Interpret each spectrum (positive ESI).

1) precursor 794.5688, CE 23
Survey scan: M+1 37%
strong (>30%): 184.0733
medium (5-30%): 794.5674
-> C45H81NO8P+; most likely C45H80NO8P as [M+H]+. No structure assigned. Likely class: Glycerophospholipids. RT 7.0 min.
Peak formulas, by exact mass: 794.5674: C45H81NO8P+ (precursor); 184.0733: C5H15NO4P+

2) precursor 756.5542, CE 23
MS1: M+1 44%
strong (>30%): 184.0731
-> C42H79NO8P+; most likely C42H78NO8P as [M+H]+. No structure assigned. Likely class: Glycerophospholipids. RT 7.0 min.
Peak formulas, by exact mass: 184.0731: C5H15NO4P+

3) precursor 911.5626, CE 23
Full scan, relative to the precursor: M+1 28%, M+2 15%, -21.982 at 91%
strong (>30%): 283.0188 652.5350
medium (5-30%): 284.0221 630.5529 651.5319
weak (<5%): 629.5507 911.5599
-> C47H85NaO13P+; most likely C47H85O13P as [M+Na]+. No structure assigned. Likely class: Glycerophospholipids. RT 7.1 min.
Peak formulas, by exact mass: 911.5599: C47H85NaO13P+ (precursor); 629.5507: C41H73O4+; 283.0188: C6H13NaO9P+

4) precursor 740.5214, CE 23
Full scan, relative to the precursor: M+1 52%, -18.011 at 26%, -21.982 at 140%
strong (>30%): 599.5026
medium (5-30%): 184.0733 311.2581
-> Composition C41H75NO8P+; not identified further. Likely class: Glycerophospholipids. RT 7.1 min.
Peak formulas, by exact mass: 599.5026: C39H67O4+; 311.2581: C19H35O3+; 184.0733: C5H15NO4P+

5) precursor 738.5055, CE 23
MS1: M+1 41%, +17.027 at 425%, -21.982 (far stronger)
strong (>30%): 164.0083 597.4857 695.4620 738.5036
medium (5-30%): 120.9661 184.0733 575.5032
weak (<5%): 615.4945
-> Composition C39H74NNaO8P+; not identified further. Likely class: Glycerophospholipids. RT 7.1 min.
Peak formulas, by exact mass: 738.5036: C39H74NNaO8P+ (precursor); 695.4620: C37H69NaO8P+ loss of C2H5N; 615.4945: C37H68NaO5+; 575.5032: C37H67O4+; 164.0083: C2H8NNaO4P+

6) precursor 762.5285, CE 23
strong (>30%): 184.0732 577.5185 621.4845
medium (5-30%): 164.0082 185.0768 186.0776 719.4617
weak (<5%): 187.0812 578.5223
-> C40H77NO10P+; most likely C40H76NO10P as [M+H]+. No structure assigned. Likely class: Glycerophospholipids. RT 7.1 min.
Peak formulas, by exact mass: 621.4845: C34H70O7P+; 577.5185: C37H69O4+; 184.0732: C5H15NO4P+

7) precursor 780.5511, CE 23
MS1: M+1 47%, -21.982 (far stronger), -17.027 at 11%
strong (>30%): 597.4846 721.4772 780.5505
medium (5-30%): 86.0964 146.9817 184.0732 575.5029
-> Composition C42H80NNaO8P+; not identified further. Likely class: Glycerophospholipids. RT 7.2 min.
Peak formulas, by exact mass: 780.5505: C42H80NNaO8P+ (precursor); 721.4772: C39H71NaO8P+ loss of C3H9N; 575.5029: C37H67O4+; 146.9817: C2H5NaO4P+; 86.0964: C5H12N+

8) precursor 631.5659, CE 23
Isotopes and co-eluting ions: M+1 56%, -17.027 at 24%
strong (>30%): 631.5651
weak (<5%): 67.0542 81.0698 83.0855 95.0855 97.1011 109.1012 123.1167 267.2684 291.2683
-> Composition C41H75O4+; not identified further. Likely class: Glycerolipids. RT 7.2 min.
Peak formulas, by exact mass: 631.5651: C41H75O4+ (precursor); 291.2683: C20H35O+; 267.2684: C18H35O+; 123.1167: C9H15+; 109.1012: C8H13+; 97.1011: C7H13+; 95.0855: C7H11+; 83.0855: C6H11+; 81.0698: C6H9+; 67.0542: C5H7+

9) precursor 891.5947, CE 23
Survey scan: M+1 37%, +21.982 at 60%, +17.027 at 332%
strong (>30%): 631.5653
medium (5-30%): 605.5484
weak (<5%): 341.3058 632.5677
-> C47H88O13P+; most likely C47H87O13P as [M+H]+. No structure assigned. Likely class: Glycerophospholipids. RT 7.2 min.
Peak formulas, by exact mass: 631.5653: C41H75O4+; 605.5484: C39H73O4+; 341.3058: C21H41O3+

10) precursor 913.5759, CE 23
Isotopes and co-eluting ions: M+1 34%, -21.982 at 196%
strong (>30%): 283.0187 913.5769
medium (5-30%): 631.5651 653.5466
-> [M+Na]+ of PI 38:2, C47H87O13P. Another ion of the same compound would help confirm this. RT 7.2 min.
Peak formulas, by exact mass: 913.5769: C47H87NaO13P+ (precursor); 283.0187: C6H13NaO9P+

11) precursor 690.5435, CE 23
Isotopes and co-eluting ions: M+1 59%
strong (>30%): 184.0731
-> Composition C38H77NO7P+; not identified further. Likely class: Glycerophospholipids. RT 7.2 min.
Peak formulas, by exact mass: 184.0731: C5H15NO4P+

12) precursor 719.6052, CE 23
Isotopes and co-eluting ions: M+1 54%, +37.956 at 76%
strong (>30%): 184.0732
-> C40H84N2O6P+; most likely C40H83N2O6P as [M+H]+. No structure assigned. Likely class: Sphingolipids. RT 7.2 min.
Peak formulas, by exact mass: 184.0732: C5H15NO4P+

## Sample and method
Organism: Homo sapiens
Mass spectrometer: Thermo Orbitrap Exploris 240
Sample metadata: strain: HFF-hTERT fibroblasts; treatment: HCMV infection (TB40/E-GFP); material: cultured fibroblast cells; time: 72 hours post infection
Data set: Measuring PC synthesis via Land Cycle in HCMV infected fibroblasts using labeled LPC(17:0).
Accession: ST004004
